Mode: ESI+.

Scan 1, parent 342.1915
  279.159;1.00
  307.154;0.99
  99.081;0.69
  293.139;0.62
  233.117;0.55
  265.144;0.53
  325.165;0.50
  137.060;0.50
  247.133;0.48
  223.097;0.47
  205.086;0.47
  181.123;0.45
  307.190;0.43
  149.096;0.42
C17H28NO6+; most likely C17H24O6 as [M+NH4]+. No structure assigned. Confidence 0.95. Retention 480 s.
Peaks: m/z 99.081 C6H11O+ | m/z 137.060 C8H9O2+ | m/z 149.096 C10H13O+ | m/z 181.123 C11H17O2+ | m/z 223.097 C12H15O4+ | m/z 233.117 C14H17O3+ | m/z 247.133 C15H19O3+ | m/z 265.144 C15H21O4+ | m/z 279.159 C16H23O4+ | m/z 293.139 C16H21O5+ | m/z 307.154 C17H23O5+ | m/z 325.165 C17H25O6+

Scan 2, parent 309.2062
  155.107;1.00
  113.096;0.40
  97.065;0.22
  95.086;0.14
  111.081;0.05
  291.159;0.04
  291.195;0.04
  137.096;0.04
Ion formula C18H29O4+; adduct and structure open. Confidence 1.00. Retention 469 s.
Peaks: m/z 95.086 C7H11+ | m/z 97.065 C6H9O+ | m/z 111.081 C7H11O+ | m/z 113.096 C7H13O+ | m/z 137.096 C9H13O+ | m/z 155.107 C9H15O2+ | m/z 291.195 C18H27O3+

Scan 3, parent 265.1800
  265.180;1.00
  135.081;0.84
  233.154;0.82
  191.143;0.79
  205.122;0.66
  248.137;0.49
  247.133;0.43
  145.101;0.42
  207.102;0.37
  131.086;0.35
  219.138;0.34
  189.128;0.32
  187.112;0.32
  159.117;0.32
Ion formula C16H25O3+; adduct and structure open. Confidence 1.00. Retention 467 s.
Peaks: m/z 131.086 C10H11+ | m/z 135.081 C9H11O+ | m/z 145.101 C11H13+ | m/z 159.117 C12H15+ | m/z 187.112 C13H15O+ | m/z 189.128 C13H17O+ | m/z 191.143 C13H19O+ | m/z 205.122 C13H17O2+ | m/z 207.102 C12H15O3+ | m/z 219.138 C14H19O2+ | m/z 233.154 C15H21O2+ | m/z 265.180 C16H25O3+ precursor

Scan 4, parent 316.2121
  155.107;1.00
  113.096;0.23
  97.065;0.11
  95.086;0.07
C16H30NO5+; most likely C16H26O5 as [M+NH4]+. No structure assigned. Confidence 0.96. Retention 474 s.
Peaks: m/z 95.086 C7H11+ | m/z 97.065 C6H9O+ | m/z 113.096 C7H13O+ | m/z 155.107 C9H15O2+

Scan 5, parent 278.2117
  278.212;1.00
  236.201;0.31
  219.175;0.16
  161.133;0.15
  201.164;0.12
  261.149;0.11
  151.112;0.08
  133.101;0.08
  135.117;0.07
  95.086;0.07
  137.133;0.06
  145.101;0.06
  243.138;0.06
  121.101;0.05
C17H28NO2+; most likely C17H27NO2 as [M+H]+. No structure assigned. Confidence 0.89. Retention 474 s.
Peaks: m/z 95.086 C7H11+ | m/z 121.101 C9H13+ | m/z 133.101 C10H13+ | m/z 135.117 C10H15+ | m/z 137.133 C10H17+ | m/z 145.101 C11H13+ | m/z 151.112 C10H15O+ | m/z 161.133 C12H17+ | m/z 201.164 C15H21+ | m/z 219.175 C15H23O+ | m/z 236.201 C15H26NO+ | m/z 278.212 C17H28NO2+ precursor

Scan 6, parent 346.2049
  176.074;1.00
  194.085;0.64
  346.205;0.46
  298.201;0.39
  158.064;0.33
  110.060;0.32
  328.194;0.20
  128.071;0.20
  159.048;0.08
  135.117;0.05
Ion formula probably C17H32NO4S+. Confidence 0.87. Retention 479 s.
Peaks: m/z 110.060 C6H8NO+ | m/z 128.071 C6H10NO2+ | m/z 135.117 C10H15+ | m/z 158.064 C7H12NOS+ | m/z 159.048 C7H11O2S+ | m/z 176.074 C7H14NO2S+ | m/z 194.085 C7H16NO3S+ | m/z 298.201 C16H28NO4+ | m/z 328.194 C17H30NO3S+ | m/z 346.205 C17H32NO4S+ precursor

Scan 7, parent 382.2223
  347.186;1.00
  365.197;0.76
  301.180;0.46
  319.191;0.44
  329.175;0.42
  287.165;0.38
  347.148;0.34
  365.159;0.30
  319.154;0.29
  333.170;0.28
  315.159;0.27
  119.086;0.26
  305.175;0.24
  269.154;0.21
C20H32NO6+; most likely C20H28O6 as [M+NH4]+. No structure assigned. Confidence 0.98. Retention 470 s.
Peaks: m/z 119.086 C9H11+ | m/z 269.154 C18H21O2+ | m/z 287.165 C18H23O3+ | m/z 301.180 C19H25O3+ | m/z 305.175 C18H25O4+ | m/z 315.159 C19H23O4+ | m/z 319.154 C18H23O5+ | m/z 319.191 C19H27O4+ | m/z 329.175 C20H25O4+ | m/z 333.170 C19H25O5+ | m/z 347.186 C20H27O5+ | m/z 365.197 C20H29O6+

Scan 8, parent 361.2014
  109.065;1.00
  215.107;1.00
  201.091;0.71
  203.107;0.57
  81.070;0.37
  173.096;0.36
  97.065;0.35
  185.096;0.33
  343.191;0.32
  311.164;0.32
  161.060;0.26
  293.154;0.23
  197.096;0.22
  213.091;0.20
Ion formula C21H29O5+; adduct and structure open. Confidence 1.00. Retention 472 s.
Peaks: m/z 81.070 C6H9+ | m/z 97.065 C6H9O+ | m/z 109.065 C7H9O+ | m/z 161.060 C10H9O2+ | m/z 173.096 C12H13O+ | m/z 185.096 C13H13O+ | m/z 197.096 C14H13O+ | m/z 201.091 C13H13O2+ | m/z 203.107 C13H15O2+ | m/z 213.091 C14H13O2+ | m/z 215.107 C14H15O2+ | m/z 293.154 C20H21O2+ | m/z 311.164 C20H23O3+ | m/z 343.191 C21H27O4+

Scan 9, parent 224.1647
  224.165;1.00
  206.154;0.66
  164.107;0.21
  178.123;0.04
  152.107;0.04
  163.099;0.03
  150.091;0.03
C13H22NO2+; most likely C13H21NO2 as [M+H]+. No structure assigned. Confidence 0.86. Retention 471 s.
Peaks: m/z 150.091 C9H12NO+ | m/z 152.107 C9H14NO+ | m/z 164.107 C10H14NO+ | m/z 178.123 C11H16NO+ | m/z 206.154 C13H20NO+ | m/z 224.165 C13H22NO2+ precursor

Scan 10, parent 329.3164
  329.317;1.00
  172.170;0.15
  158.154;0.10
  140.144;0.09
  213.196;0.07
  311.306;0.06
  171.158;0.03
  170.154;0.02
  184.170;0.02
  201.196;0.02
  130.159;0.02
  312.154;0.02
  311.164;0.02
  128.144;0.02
C19H41N2O2+; most likely C19H40N2O2 as [M+H]+. No structure assigned. Confidence 0.89. Retention 477 s.
Peaks: m/z 128.144 C8H18N+ | m/z 130.159 C8H20N+ | m/z 140.144 C9H18N+ | m/z 158.154 C9H20NO+ | m/z 170.154 C10H20NO+ | m/z 172.170 C10H22NO+ | m/z 184.170 C11H22NO+ | m/z 201.196 C11H25N2O+ | m/z 213.196 C12H25N2O+ | m/z 311.306 C19H39N2O+ | m/z 329.317 C19H41N2O2+ precursor

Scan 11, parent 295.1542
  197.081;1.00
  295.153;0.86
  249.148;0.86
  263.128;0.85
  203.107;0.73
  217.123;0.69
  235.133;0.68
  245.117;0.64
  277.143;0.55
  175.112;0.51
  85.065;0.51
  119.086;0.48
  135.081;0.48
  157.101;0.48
C16H23O5+; most likely C16H22O5 as [M+H]+. No structure assigned. Confidence 0.77. Retention 472 s.
Peaks: m/z 85.065 C5H9O+ | m/z 119.086 C9H11+ | m/z 135.081 C9H11O+ | m/z 157.101 C12H13+ | m/z 175.112 C12H15O+ | m/z 197.081 C10H13O4+ | m/z 203.107 C13H15O2+ | m/z 217.123 C14H17O2+ | m/z 235.133 C14H19O3+ | m/z 245.117 C15H17O3+ | m/z 249.148 C15H21O3+ | m/z 263.128 C15H19O4+ | m/z 277.143 C16H21O4+ | m/z 295.153 C16H23O5+ precursor
Ranked candidates for C16H22O5 [M+H]+: COC1=C(OC)C(=O)C(CC=C(C)CCCO)=C(C)C1=O, p=0.25 | other, p=0.75

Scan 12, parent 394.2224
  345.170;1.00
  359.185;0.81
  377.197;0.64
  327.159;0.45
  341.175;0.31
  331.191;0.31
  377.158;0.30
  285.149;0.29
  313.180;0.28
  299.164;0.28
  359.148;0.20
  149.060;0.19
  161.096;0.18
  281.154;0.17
C21H32NO6+; most likely C21H28O6 as [M+NH4]+. No structure assigned. Confidence 0.96. Retention 467 s.
Peaks: m/z 149.060 C9H9O2+ | m/z 161.096 C11H13O+ | m/z 281.154 C19H21O2+ | m/z 285.149 C18H21O3+ | m/z 299.164 C19H23O3+ | m/z 313.180 C20H25O3+ | m/z 327.159 C20H23O4+ | m/z 331.191 C20H27O4+ | m/z 341.175 C21H25O4+ | m/z 345.170 C20H25O5+ | m/z 359.185 C21H27O5+ | m/z 377.197 C21H29O6+

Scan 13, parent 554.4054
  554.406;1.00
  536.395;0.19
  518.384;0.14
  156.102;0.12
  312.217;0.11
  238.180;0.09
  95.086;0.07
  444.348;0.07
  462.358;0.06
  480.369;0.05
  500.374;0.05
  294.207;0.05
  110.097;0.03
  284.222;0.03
C31H56NO7+; most likely C31H55NO7 as [M+H]+. No structure assigned. Confidence 0.89. Retention 473 s.
Peaks: m/z 95.086 C7H11+ | m/z 110.097 C7H12N+ | m/z 156.102 C8H14NO2+ | m/z 238.180 C14H24NO2+ | m/z 284.222 C16H30NO3+ | m/z 294.207 C17H28NO3+ | m/z 312.217 C17H30NO4+ | m/z 444.348 C28H46NO3+ | m/z 462.358 C28H48NO4+ | m/z 480.369 C28H50NO5+ | m/z 500.374 C31H50NO4+ | m/z 518.384 C31H52NO5+ | m/z 536.395 C31H54NO6+ | m/z 554.406 C31H56NO7+ precursor

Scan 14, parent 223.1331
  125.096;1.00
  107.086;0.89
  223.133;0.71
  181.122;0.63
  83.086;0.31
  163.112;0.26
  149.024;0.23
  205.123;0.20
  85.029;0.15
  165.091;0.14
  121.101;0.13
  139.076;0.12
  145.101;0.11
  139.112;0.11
Ion formula C13H19O3+; adduct and structure open. Confidence 1.00. Retention 472 s.
Peaks: m/z 83.086 C6H11+ | m/z 85.029 C4H5O2+ | m/z 107.086 C8H11+ | m/z 121.101 C9H13+ | m/z 125.096 C8H13O+ | m/z 139.076 C8H11O2+ | m/z 139.112 C9H15O+ | m/z 145.101 C11H13+ | m/z 163.112 C11H15O+ | m/z 165.091 C10H13O2+ | m/z 181.122 C11H17O2+ | m/z 205.123 C13H17O2+ | m/z 223.133 C13H19O3+ precursor

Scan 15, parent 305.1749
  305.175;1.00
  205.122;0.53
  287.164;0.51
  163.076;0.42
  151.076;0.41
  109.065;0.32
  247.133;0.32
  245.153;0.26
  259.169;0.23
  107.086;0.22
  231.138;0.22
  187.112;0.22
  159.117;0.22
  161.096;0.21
Ion formula C18H25O4+; adduct and structure open. Confidence 1.00. Retention 473 s.
Peaks: m/z 107.086 C8H11+ | m/z 109.065 C7H9O+ | m/z 151.076 C9H11O2+ | m/z 159.117 C12H15+ | m/z 161.096 C11H13O+ | m/z 163.076 C10H11O2+ | m/z 187.112 C13H15O+ | m/z 205.122 C13H17O2+ | m/z 231.138 C15H19O2+ | m/z 245.153 C16H21O2+ | m/z 247.133 C15H19O3+ | m/z 259.169 C17H23O2+ | m/z 287.164 C18H23O3+ | m/z 305.175 C18H25O4+ precursor

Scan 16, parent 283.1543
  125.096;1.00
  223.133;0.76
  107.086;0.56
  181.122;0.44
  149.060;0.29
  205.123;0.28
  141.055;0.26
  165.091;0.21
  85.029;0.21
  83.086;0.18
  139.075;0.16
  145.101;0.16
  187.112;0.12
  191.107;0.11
Ion formula C15H23O5+; adduct and structure open. Confidence 1.00. Retention 470 s.
Peaks: m/z 83.086 C6H11+ | m/z 85.029 C4H5O2+ | m/z 107.086 C8H11+ | m/z 125.096 C8H13O+ | m/z 139.075 C8H11O2+ | m/z 141.055 C7H9O3+ | m/z 145.101 C11H13+ | m/z 149.060 C9H9O2+ | m/z 165.091 C10H13O2+ | m/z 181.122 C11H17O2+ | m/z 187.112 C13H15O+ | m/z 191.107 C12H15O2+ | m/z 205.123 C13H17O2+ | m/z 223.133 C13H19O3+

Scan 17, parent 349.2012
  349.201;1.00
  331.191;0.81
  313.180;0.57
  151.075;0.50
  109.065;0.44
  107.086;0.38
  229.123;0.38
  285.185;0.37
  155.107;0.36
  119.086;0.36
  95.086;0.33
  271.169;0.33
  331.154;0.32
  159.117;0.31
Ion formula C20H29O5+; adduct and structure open. Confidence 0.99. Retention 475 s.
Peaks: m/z 95.086 C7H11+ | m/z 107.086 C8H11+ | m/z 109.065 C7H9O+ | m/z 119.086 C9H11+ | m/z 151.075 C9H11O2+ | m/z 155.107 C9H15O2+ | m/z 159.117 C12H15+ | m/z 229.123 C15H17O2+ | m/z 271.169 C18H23O2+ | m/z 285.185 C19H25O2+ | m/z 313.180 C20H25O3+ | m/z 331.191 C20H27O4+ | m/z 349.201 C20H29O5+ precursor

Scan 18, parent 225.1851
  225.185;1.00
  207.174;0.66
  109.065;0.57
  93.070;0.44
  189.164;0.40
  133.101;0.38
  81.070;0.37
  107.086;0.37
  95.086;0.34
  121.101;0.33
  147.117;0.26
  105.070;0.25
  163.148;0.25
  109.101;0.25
Ion formula C14H25O2+; adduct and structure open. Confidence 1.00. Retention 475 s.
Peaks: m/z 81.070 C6H9+ | m/z 93.070 C7H9+ | m/z 95.086 C7H11+ | m/z 105.070 C8H9+ | m/z 107.086 C8H11+ | m/z 109.065 C7H9O+ | m/z 109.101 C8H13+ | m/z 121.101 C9H13+ | m/z 147.117 C11H15+ | m/z 163.148 C12H19+ | m/z 189.164 C14H21+ | m/z 207.174 C14H23O+ | m/z 225.185 C14H25O2+ precursor

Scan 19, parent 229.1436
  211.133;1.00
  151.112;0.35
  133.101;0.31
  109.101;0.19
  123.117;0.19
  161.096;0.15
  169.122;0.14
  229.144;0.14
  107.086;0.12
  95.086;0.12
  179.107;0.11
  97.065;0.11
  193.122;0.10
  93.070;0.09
C12H21O4+; most likely C12H20O4 as [M+H]+. No structure assigned. Confidence 0.99. Retention 475 s.
Peaks: m/z 93.070 C7H9+ | m/z 95.086 C7H11+ | m/z 97.065 C6H9O+ | m/z 107.086 C8H11+ | m/z 109.101 C8H13+ | m/z 123.117 C9H15+ | m/z 133.101 C10H13+ | m/z 151.112 C10H15O+ | m/z 161.096 C11H13O+ | m/z 169.122 C10H17O2+ | m/z 179.107 C11H15O2+ | m/z 193.122 C12H17O2+ | m/z 211.133 C12H19O3+ | m/z 229.144 C12H21O4+ precursor

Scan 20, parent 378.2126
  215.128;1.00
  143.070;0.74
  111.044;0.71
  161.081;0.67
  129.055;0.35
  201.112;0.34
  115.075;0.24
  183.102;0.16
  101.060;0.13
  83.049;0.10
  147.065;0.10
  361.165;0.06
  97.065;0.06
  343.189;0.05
C17H32NO8+; most likely C17H28O8 as [M+NH4]+. No structure assigned. Confidence 0.99. Retention 470 s.
Peaks: m/z 83.049 C5H7O+ | m/z 97.065 C6H9O+ | m/z 101.060 C5H9O2+ | m/z 111.044 C6H7O2+ | m/z 115.075 C6H11O2+ | m/z 129.055 C6H9O3+ | m/z 143.070 C7H11O3+ | m/z 147.065 C6H11O4+ | m/z 161.081 C7H13O4+ | m/z 183.102 C10H15O3+ | m/z 201.112 C10H17O4+ | m/z 215.128 C11H19O4+
Ranked candidates for C17H28O8 [M+NH4]+: COC(=O)CCCCC(=O)OCCCCOC(=O)CCCCC(=O)O (in silico), p=0.07 | O=C(O)CCCCCC(=O)OCCCCOC(=O)CCCCC(=O)O (in silico), p=0.04 | other, p=0.89

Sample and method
Source given for the study: Ocean Environmental Samples
Mass spectrometer: Q Exactive
Method: Q Exactive LC-MS
Project: 220420 PlumesBlooms EnvMetabOrbi
